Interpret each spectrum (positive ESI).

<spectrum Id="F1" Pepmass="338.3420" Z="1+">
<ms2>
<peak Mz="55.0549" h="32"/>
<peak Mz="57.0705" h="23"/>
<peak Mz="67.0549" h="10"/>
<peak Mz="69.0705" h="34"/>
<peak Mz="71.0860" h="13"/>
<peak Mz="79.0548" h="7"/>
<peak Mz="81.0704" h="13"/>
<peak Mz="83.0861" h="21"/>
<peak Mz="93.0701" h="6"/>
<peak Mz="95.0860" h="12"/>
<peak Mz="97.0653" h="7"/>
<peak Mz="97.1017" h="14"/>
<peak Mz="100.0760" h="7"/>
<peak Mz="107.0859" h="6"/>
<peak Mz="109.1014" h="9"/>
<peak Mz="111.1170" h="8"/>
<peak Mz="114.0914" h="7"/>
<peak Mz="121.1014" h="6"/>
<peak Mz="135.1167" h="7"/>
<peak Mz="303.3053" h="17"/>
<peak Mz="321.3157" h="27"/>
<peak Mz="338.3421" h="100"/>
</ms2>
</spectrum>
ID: Fragments: 321.3157 C22H41O+, 303.3053 C22H39+, 83.0861 C6H11+, 69.0705 C5H9+, 57.0705 C4H9+, 55.0549 C4H7+. Ion formula C22H44NO+; adduct and structure open. (p = 1.00). It comes off at 0.4 min. Collision energy 57.

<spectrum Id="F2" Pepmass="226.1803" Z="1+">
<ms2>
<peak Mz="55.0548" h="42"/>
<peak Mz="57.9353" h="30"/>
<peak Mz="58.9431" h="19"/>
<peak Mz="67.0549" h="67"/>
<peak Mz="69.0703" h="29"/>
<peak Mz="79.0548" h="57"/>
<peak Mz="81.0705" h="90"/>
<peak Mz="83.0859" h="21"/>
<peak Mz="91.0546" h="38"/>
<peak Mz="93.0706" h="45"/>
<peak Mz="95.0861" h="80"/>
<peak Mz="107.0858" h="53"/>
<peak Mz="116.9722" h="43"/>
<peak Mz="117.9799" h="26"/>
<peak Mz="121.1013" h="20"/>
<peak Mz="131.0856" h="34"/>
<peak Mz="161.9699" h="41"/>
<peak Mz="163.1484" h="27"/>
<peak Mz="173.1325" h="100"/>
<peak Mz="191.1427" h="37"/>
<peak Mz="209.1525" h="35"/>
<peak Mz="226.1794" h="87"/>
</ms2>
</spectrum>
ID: Peaks explained: 173.1325 C13H17+, 95.0861 C7H11+, 81.0705 C6H9+. Ion formula C13H24NO2+; adduct and structure open. (p = 1.00). It comes off at 0.4 min. Collision energy 57.

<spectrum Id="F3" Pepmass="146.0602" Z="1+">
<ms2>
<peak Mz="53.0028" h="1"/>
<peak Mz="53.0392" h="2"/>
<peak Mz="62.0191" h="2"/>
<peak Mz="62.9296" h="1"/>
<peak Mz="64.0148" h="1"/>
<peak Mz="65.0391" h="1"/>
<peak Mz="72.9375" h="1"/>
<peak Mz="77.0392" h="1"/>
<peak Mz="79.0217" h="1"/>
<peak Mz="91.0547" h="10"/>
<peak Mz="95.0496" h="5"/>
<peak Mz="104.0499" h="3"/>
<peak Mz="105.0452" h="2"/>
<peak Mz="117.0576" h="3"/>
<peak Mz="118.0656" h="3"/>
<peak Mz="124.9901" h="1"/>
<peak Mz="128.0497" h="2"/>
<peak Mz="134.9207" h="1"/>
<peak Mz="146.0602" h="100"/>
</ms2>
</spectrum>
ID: Fragments: 118.0656 C8H8N+, 104.0499 C7H6N+, 91.0547 C7H7+, 53.0392 C4H5+. Ion formula C9H8NO+; adduct and structure open. Class: Quinolines and derivatives. (p = 1.00). It comes off at 0.6 min. Collision energy 57.

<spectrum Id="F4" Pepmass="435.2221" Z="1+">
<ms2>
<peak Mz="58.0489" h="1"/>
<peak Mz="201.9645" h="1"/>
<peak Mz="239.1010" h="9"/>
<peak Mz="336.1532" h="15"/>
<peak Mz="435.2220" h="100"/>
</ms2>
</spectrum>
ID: C19H32N4NaO6+; most likely C19H32N4O6 as [M+Na]+. No structure assigned. Class: Polypeptides. This ion alone may not settle the call. (p = 0.93). It comes off at 1.4 min. Collision energy 57.

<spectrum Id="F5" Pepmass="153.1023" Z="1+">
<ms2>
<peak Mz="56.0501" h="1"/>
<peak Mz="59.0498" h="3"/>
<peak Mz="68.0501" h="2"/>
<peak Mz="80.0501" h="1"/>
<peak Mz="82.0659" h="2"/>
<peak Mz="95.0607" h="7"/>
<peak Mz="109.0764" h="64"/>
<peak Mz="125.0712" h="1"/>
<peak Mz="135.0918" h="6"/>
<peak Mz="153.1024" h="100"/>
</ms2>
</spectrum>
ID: Fragments: 135.0918 C8H11N2+, 125.0712 C6H9N2O+, 109.0764 C6H9N2+, 95.0607 C5H7N2+, 82.0659 C5H8N+, 68.0501 C4H6N+. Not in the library, but it fragments like 3-(1H-imidazol-4-yl)-2-methylpropanoic acid (CC(Cc1cnc[nH]1)C(=O)O) offset by -1.9793 = +CH2 -O. Likely C8H12N2O, observed as [M+H]+. The link is tentative. It comes off at 1.6 min. Collision energy 57.

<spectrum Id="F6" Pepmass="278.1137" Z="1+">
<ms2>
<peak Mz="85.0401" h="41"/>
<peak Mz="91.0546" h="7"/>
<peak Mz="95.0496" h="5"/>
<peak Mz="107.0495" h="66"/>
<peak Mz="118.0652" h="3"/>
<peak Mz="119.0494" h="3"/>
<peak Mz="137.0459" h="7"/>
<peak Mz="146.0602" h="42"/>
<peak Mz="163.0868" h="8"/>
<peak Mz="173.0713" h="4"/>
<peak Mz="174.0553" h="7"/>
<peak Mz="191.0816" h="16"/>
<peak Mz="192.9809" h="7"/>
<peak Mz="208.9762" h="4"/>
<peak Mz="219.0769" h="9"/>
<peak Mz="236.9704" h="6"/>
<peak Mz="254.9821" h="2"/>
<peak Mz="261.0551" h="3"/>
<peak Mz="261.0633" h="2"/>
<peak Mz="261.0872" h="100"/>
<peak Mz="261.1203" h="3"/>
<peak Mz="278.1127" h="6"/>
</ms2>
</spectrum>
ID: Peaks explained: 261.0872 C13H13N2O4+, 146.0602 C9H8NO+, 107.0495 C7H7O+, 85.0401 C3H5N2O+. C13H16N3O4+; most likely C13H15N3O4 as [M+H]+. No structure assigned. (p = 0.77). It comes off at 1.7 min. Collision energy 57.
Possible structures for C13H15N3O4 [M+H]+ (probability): 0.15 NC(=O)CC1NC(=O)C(Cc2ccc(O)cc2)NC1=O (in silico) | 0.85 none of these

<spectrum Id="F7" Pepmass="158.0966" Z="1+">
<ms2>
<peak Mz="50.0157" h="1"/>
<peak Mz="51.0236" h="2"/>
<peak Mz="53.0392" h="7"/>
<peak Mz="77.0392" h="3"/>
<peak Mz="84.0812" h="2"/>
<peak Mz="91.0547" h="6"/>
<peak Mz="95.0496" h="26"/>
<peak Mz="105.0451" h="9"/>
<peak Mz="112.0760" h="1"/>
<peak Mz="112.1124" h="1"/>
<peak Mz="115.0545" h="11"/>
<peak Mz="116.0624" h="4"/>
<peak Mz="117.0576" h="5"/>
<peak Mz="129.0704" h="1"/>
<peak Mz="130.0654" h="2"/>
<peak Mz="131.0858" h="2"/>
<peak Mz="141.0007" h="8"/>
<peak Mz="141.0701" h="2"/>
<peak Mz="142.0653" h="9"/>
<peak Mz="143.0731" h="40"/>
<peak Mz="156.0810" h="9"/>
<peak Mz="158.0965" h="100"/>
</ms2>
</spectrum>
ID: Fragments: 142.0653 C10H8N+, 115.0545 C9H7+, 91.0547 C7H7+, 53.0392 C4H5+. C11H12N+; most likely C11H11N as [M+H]+. No structure assigned. (p = 0.93). It comes off at 1.8 min. Collision energy 57.

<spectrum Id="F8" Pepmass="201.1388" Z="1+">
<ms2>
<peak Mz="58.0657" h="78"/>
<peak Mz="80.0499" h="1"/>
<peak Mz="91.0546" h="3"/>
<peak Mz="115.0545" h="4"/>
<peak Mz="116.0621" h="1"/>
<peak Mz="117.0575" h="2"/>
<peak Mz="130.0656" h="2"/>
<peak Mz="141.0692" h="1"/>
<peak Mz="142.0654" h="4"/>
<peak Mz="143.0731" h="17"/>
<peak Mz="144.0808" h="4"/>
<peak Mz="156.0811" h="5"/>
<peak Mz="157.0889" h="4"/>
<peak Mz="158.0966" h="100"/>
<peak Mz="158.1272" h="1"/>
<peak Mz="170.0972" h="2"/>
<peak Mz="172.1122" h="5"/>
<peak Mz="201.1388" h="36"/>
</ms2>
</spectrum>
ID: Peaks explained: 172.1122 C12H14N+, 158.0966 C11H12N+, 156.0811 C11H10N+, 58.0657 C3H8N+. Ion formula C13H17N2+; adduct and structure open. Class: Indoles and derivatives. (p = 1.00). It comes off at 1.9 min. Collision energy 57.

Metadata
MS platform: Thermo Q Exactive HF hybrid Orbitrap
Material: bacterial growth medium
Run type: medium control
Medium: Brain Heart Infusion
Dose: 20 µM
Treatment: Rizatriptanbenzoate
Title: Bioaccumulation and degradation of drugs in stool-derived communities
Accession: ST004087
